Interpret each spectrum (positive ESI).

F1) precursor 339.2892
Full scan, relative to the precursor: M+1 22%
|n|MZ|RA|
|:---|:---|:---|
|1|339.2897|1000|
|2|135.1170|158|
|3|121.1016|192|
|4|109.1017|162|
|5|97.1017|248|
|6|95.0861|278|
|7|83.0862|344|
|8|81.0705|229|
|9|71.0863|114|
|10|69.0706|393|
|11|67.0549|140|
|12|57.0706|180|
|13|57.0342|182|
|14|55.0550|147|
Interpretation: The ion is C21H39O3+. Class: Glycerolipids. RT = 3.3 min.
Assigned peaks: 339.2897 precursor; 135.1170 C10H15+; 121.1016 C9H13+; 109.1017 C8H13+; 97.1017 C7H13+; 95.0861 C7H11+; 83.0862 C6H11+; 81.0705 C6H9+; 71.0863 C5H11+; 69.0706 C5H9+; 67.0549 C5H7+; 57.0706 C4H9+; 57.0342 C3H5O+; 55.0550 C4H7+

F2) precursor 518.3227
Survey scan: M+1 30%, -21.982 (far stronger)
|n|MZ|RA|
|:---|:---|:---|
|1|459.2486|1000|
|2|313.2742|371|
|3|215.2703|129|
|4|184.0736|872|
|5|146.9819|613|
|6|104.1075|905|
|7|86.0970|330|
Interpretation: [M+Na]+ of C24H50NO7P. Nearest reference: LPC 16:0; the fit is partial. Class: lysophosphatidylcholine. RT = 3.3 min.
Assigned peaks: 459.2486 C21H41NaO7P+; 313.2742 C19H37O3+; 146.9819 C2H5NaO4P+; 104.1075 C5H14NO+; 86.0970 C5H12N+

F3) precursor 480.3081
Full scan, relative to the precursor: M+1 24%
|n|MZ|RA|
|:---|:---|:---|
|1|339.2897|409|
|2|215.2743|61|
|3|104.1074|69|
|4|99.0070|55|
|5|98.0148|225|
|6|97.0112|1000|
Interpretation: [M+H]+ of LPE 18:1, C23H46NO7P (rule-based lipid annotation). RT = 3.3 min.
Assigned peaks: 339.2897 C21H39O3+

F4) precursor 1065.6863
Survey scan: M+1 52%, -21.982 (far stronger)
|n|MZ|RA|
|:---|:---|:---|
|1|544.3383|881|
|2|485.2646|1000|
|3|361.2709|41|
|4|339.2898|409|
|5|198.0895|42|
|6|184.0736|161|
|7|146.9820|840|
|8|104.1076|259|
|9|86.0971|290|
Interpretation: The ion is C52H104N2NaO14P2+. Class: Glycerophospholipids. RT = 3.3 min.
Assigned peaks: 361.2709 C18H37N2O5+; 146.9820 C2H5NaO4P+; 104.1076 C5H14NO+; 86.0971 C5H12N+

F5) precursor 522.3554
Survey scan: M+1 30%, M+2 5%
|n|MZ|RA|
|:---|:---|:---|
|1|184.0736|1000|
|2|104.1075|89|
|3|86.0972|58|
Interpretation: [M+H]+ of LPC 18:1, C26H52NO7P (rule-based lipid annotation). The chain is known only by its carbons and double bonds. RT = 3.4 min.
Assigned peaks: 184.0736 C5H15NO4P+; 104.1075 C5H14NO+; 86.0972 C5H12N+

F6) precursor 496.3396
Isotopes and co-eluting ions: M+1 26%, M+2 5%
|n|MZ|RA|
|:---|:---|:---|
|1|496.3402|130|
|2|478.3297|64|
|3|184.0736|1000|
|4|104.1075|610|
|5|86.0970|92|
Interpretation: lysophosphatidylcholine; LPC 16:0; C24H50NO7P; [M+H]+. RT = 3.4 min.
Assigned peaks: 496.3402 precursor; 478.3297 C24H49NO6P+; 184.0736 C5H15NO4P+; 104.1075 C5H14NO+; 86.0970 C5H12N+

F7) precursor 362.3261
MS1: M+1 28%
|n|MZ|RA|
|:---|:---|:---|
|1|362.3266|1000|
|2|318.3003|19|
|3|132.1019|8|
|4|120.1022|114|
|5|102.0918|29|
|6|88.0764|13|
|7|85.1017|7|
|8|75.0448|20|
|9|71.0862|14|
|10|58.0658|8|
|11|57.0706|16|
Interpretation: The ion is C20H44NO4+. Class: Organonitrogen compounds. RT = 3.4 min.
Assigned peaks: 362.3266 precursor; 318.3003 C18H40NO3+; 132.1019 C6H14NO2+; 120.1022 C5H14NO2+; 102.0918 C5H12NO+; 88.0764 C4H10NO+; 85.1017 C6H13+; 75.0448 C3H7O2+; 71.0862 C5H11+; 58.0658 C3H8N+; 57.0706 C4H9+

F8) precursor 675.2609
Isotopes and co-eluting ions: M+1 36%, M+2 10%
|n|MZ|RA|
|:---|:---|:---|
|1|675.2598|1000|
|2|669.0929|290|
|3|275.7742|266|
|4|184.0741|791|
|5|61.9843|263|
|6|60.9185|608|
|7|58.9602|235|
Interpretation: Unknown. RT = 3.4 min

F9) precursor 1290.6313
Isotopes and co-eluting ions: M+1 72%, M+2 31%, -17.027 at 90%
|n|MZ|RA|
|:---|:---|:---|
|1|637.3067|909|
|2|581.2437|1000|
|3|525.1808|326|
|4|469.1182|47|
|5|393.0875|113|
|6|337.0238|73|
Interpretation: Not annotated. RT = 3.4 min

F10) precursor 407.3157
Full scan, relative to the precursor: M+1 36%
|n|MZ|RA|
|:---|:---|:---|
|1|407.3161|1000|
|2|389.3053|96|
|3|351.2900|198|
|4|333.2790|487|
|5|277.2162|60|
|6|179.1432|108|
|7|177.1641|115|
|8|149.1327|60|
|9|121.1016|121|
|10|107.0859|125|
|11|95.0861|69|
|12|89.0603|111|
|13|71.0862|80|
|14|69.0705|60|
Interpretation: The ion is C25H43O4+. RT = 3.4 min.
Assigned peaks: 407.3161 precursor; 389.3053 C25H41O3+; 351.2900 C22H39O3+; 333.2790 C22H37O2+; 277.2162 C18H29O2+; 179.1432 C12H19O+; 177.1641 C13H21+; 149.1327 C11H17+; 121.1016 C9H13+; 107.0859 C8H11+; 95.0861 C7H11+; 71.0862 C5H11+; 69.0705 C5H9+

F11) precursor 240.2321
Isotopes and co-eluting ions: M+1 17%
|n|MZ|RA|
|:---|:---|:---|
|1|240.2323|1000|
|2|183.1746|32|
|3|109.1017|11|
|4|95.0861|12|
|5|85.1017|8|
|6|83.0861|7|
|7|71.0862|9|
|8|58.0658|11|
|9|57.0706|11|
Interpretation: The ion is C15H30NO+. RT = 3.5 min.
Assigned peaks: 240.2323 precursor; 183.1746 C12H23O+; 109.1017 C8H13+; 95.0861 C7H11+; 85.1017 C6H13+; 83.0861 C6H11+; 71.0862 C5H11+; 58.0658 C3H8N+; 57.0706 C4H9+

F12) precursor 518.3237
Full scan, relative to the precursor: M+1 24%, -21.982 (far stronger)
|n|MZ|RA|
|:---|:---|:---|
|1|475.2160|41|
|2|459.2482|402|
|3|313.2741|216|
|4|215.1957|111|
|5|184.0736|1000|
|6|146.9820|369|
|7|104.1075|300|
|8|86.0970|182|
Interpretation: The ion is C24H50NNaO7P+. Class: Glycerophospholipids. RT = 3.5 min.
Assigned peaks: 459.2482 C21H41NaO7P+; 313.2741 C19H37O3+; 146.9820 C2H5NaO4P+; 104.1075 C5H14NO+; 86.0970 C5H12N+

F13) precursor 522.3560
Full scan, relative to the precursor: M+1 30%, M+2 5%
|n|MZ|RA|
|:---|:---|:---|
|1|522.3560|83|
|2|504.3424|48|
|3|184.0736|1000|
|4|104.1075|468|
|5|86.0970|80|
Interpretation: LPC 18:1, C26H52NO7P, [M+H]+; lysophosphatidylcholine by its class-specific fragments. The chain is known only by its carbons and double bonds. RT = 3.6 min.
Assigned peaks: 522.3560 precursor; 184.0736 C5H15NO4P+; 104.1075 C5H14NO+; 86.0970 C5H12N+

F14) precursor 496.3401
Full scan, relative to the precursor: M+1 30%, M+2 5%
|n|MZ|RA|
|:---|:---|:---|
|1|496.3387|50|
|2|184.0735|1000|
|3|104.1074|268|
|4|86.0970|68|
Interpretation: lysophosphatidylcholine; LPC 16:0; C24H50NO7P; [M+H]+. RT = 3.6 min.
Assigned peaks: 496.3387 precursor; 184.0735 C5H15NO4P+; 104.1074 C5H14NO+; 86.0970 C5H12N+

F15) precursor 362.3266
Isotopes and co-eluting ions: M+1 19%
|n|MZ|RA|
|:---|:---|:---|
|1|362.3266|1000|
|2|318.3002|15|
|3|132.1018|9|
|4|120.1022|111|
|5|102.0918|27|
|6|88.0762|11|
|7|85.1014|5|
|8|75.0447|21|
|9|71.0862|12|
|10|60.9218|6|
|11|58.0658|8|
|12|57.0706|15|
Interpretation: The ion is C20H44NO4+. Class: Organonitrogen compounds. RT = 3.6 min.
Assigned peaks: 362.3266 precursor; 132.1018 C6H14NO2+; 120.1022 C5H14NO2+; 102.0918 C5H12NO+; 88.0762 C4H10NO+; 85.1014 C6H13+; 75.0447 C3H7O2+; 71.0862 C5H11+; 58.0658 C3H8N+; 57.0706 C4H9+

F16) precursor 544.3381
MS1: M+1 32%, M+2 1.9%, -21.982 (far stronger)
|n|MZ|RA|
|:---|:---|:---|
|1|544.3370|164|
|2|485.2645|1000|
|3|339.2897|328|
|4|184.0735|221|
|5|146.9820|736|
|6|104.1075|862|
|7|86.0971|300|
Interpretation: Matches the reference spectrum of LPC 18:1: C26H52NO7P, ion [M+Na]+. Compound class: lysophosphatidylcholine. RT = 3.6 min.
Assigned peaks: 544.3370 precursor; 485.2645 C23H43NaO7P+; 146.9820 C2H5NaO4P+; 104.1075 C5H14NO+; 86.0971 C5H12N+

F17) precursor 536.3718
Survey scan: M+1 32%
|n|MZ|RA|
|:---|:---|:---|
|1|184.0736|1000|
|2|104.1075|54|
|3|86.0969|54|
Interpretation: lysophosphatidylcholine; LPC 19:1; C27H54NO7P; [M+H]+. The chain is known only by its carbons and double bonds. RT = 3.6 min.
Assigned peaks: 184.0736 C5H15NO4P+; 104.1075 C5H14NO+; 86.0969 C5H12N+

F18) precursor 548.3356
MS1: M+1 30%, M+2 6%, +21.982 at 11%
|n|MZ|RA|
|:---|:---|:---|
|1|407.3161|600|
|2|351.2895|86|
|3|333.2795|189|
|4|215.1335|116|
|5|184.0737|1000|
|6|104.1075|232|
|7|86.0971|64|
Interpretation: The ion is C27H51NO8P+. Class: Glycerophospholipids. RT = 3.7 min.
Assigned peaks: 407.3161 C25H43O4+; 351.2895 C22H39O3+; 333.2795 C22H37O2+; 184.0737 C5H15NO4P+; 104.1075 C5H14NO+; 86.0971 C5H12N+

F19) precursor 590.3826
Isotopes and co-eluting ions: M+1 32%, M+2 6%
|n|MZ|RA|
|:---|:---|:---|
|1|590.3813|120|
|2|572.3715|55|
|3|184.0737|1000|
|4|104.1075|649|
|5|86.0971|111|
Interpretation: C30H57NO8P+; most likely C30H56NO8P as [M+H]+. No structure assigned. Class: Glycerophospholipids. RT = 3.7 min.
Chance of each structure for C30H56NO8P [M+H]+: CCCCCc1oc(CCCCCCCCCCC(=O)OCC(O)COP(=O)([O-])OCC[N+](C)(C)C)c(C)c1C (in silico) (0.14); CCCCCc1oc(CCCCCCCCCCC(=O)OC(CO)COP(=O)([O-])OCC[N+](C)(C)C)c(C)c1C (in silico) (0.06); something else (0.80)
Assigned peaks: 590.3813 precursor; 572.3715 C30H55NO7P+; 184.0737 C5H15NO4P+; 104.1075 C5H14NO+; 86.0971 C5H12N+

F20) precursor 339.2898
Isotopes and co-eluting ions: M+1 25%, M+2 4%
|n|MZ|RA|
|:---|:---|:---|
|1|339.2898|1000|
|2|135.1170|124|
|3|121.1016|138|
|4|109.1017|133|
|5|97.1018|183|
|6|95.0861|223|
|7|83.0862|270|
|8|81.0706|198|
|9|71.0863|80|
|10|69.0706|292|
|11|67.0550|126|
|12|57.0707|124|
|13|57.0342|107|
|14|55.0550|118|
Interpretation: The ion is C21H39O3+. Class: Glycerolipids. RT = 3.7 min.
Assigned peaks: 339.2898 precursor; 135.1170 C10H15+; 121.1016 C9H13+; 109.1017 C8H13+; 97.1018 C7H13+; 95.0861 C7H11+; 83.0862 C6H11+; 81.0706 C6H9+; 71.0863 C5H11+; 69.0706 C5H9+; 67.0550 C5H7+; 57.0707 C4H9+; 57.0342 C3H5O+; 55.0550 C4H7+

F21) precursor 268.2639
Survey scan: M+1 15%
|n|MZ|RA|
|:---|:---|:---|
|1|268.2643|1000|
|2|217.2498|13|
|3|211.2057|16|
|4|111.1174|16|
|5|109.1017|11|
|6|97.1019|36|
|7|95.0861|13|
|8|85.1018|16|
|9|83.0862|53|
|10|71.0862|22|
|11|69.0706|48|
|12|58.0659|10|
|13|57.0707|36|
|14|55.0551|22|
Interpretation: The ion is C17H34NO+. RT = 3.7 min.
Assigned peaks: 268.2643 precursor; 211.2057 C14H27O+; 111.1174 C8H15+; 109.1017 C8H13+; 97.1019 C7H13+; 95.0861 C7H11+; 85.1018 C6H13+; 83.0862 C6H11+; 71.0862 C5H11+; 69.0706 C5H9+; 58.0659 C3H8N+; 57.0707 C4H9+; 55.0551 C4H7+

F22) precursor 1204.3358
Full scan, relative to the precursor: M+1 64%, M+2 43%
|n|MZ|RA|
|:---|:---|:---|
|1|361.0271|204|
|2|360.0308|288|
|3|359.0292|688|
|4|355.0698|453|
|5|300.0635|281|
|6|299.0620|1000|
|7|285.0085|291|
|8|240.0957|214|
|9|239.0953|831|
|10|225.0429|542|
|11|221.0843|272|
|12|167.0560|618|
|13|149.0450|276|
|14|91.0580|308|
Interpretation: No annotation. RT = 3.7 min

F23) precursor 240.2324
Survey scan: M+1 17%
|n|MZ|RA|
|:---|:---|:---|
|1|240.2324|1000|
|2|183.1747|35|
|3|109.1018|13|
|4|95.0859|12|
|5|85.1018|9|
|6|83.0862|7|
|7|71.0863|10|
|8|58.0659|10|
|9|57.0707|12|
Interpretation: The ion is C15H30NO+. Possibly formed in the source. RT = 3.7 min.
Assigned peaks: 240.2324 precursor; 183.1747 C12H23O+; 109.1018 C8H13+; 95.0859 C7H11+; 85.1018 C6H13+; 83.0862 C6H11+; 71.0863 C5H11+; 58.0659 C3H8N+; 57.0707 C4H9+

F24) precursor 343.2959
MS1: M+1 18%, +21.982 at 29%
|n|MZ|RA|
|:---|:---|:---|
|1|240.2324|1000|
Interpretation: The ion is C19H39N2O3+. Class: Carboxylic acids and derivatives. RT = 3.7 min.
Assigned peaks: 240.2324 C15H30NO+

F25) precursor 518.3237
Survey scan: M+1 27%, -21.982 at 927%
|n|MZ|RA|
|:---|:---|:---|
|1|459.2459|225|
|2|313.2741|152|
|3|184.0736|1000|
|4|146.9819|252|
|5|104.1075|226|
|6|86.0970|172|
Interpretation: The ion is C24H50NNaO7P+. Class: Glycerophospholipids. RT = 3.7 min.
Assigned peaks: 313.2741 C19H37O3+; 146.9819 C2H5NaO4P+; 104.1075 C5H14NO+; 86.0970 C5H12N+

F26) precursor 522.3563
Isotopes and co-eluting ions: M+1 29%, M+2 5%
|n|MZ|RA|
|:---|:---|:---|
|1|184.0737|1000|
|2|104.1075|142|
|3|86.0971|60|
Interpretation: LPC 18:1, C26H52NO7P, [M+H]+; lysophosphatidylcholine by its class-specific fragments. The chain is known only by its carbons and double bonds. RT = 3.8 min.
Assigned peaks: 184.0737 C5H15NO4P+; 104.1075 C5H14NO+; 86.0971 C5H12N+

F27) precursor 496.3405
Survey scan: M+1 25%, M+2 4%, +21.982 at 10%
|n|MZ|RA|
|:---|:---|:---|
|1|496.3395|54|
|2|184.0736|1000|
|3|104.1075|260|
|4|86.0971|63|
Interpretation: lysophosphatidylcholine; LPC 16:0; C24H50NO7P; [M+H]+. RT = 3.8 min.
Assigned peaks: 496.3395 precursor; 184.0736 C5H15NO4P+; 104.1075 C5H14NO+; 86.0971 C5H12N+

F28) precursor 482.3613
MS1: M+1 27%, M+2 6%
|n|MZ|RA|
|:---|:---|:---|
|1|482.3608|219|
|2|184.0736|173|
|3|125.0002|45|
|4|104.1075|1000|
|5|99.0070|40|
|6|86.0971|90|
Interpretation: LPC O-16:0, C24H52NO6P, [M+H]+ (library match). Branching and the place of the chain on the backbone are not determined. (ether lysophosphatidylcholine). RT = 3.8 min.
Assigned peaks: 482.3608 precursor; 184.0736 C5H15NO4P+; 125.0002 C2H6O4P+; 104.1075 C5H14NO+; 86.0971 C5H12N+

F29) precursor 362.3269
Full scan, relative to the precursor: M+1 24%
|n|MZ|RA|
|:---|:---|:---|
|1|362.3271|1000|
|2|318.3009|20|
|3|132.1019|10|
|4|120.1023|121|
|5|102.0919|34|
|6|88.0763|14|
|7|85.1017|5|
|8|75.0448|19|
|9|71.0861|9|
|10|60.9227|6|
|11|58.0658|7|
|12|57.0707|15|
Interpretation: The ion is C20H44NO4+. Class: Organonitrogen compounds. RT = 3.8 min.
Assigned peaks: 362.3271 precursor; 318.3009 C18H40NO3+; 132.1019 C6H14NO2+; 120.1023 C5H14NO2+; 102.0919 C5H12NO+; 88.0763 C4H10NO+; 85.1017 C6H13+; 75.0448 C3H7O2+; 71.0861 C5H11+; 58.0658 C3H8N+; 57.0707 C4H9+

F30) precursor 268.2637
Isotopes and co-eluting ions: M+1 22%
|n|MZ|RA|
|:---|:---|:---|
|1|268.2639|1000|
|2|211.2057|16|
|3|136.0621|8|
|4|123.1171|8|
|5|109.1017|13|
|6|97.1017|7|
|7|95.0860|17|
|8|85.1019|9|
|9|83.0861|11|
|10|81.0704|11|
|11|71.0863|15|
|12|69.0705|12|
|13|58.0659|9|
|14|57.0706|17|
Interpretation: The ion is C17H34NO+. RT = 3.9 min.
Assigned peaks: 268.2639 precursor; 211.2057 C14H27O+; 123.1171 C9H15+; 109.1017 C8H13+; 97.1017 C7H13+; 95.0860 C7H11+; 85.1019 C6H13+; 83.0861 C6H11+; 81.0704 C6H9+; 71.0863 C5H11+; 69.0705 C5H9+; 58.0659 C3H8N+; 57.0706 C4H9+

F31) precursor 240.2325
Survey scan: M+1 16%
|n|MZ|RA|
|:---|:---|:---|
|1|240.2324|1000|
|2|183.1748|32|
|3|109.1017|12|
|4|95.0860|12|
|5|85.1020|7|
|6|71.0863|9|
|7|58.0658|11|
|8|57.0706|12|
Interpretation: The ion is C15H30NO+. RT = 3.9 min.
Assigned peaks: 240.2324 precursor; 183.1748 C12H23O+; 109.1017 C8H13+; 95.0860 C7H11+; 85.1020 C6H13+; 71.0863 C5H11+; 58.0658 C3H8N+; 57.0706 C4H9+

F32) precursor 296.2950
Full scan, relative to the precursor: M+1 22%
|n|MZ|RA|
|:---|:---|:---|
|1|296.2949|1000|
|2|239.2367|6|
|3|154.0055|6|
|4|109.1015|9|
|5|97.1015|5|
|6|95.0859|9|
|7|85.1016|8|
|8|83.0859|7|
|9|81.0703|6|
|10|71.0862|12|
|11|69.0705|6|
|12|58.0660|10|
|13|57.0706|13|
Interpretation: The ion is C19H38NO+. RT = 3.9 min.
Assigned peaks: 296.2949 precursor; 109.1015 C8H13+; 97.1015 C7H13+; 95.0859 C7H11+; 85.1016 C6H13+; 83.0859 C6H11+; 81.0703 C6H9+; 71.0862 C5H11+; 69.0705 C5H9+; 58.0660 C3H8N+; 57.0706 C4H9+

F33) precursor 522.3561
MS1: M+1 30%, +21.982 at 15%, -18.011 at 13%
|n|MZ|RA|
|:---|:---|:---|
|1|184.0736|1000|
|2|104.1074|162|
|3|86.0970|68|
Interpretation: LPC 18:1, C26H52NO7P, [M+H]+; lysophosphatidylcholine by its class-specific fragments. RT = 4.0 min.
Assigned peaks: 184.0736 C5H15NO4P+; 104.1074 C5H14NO+; 86.0970 C5H12N+

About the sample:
Source: Danio rerio
Mass spectrometer: Thermo Q Exactive HF-X Orbitrap
Material: muscle
Method: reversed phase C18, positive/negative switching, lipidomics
Time: 4 weeks
Genotype: tango2 mutant
This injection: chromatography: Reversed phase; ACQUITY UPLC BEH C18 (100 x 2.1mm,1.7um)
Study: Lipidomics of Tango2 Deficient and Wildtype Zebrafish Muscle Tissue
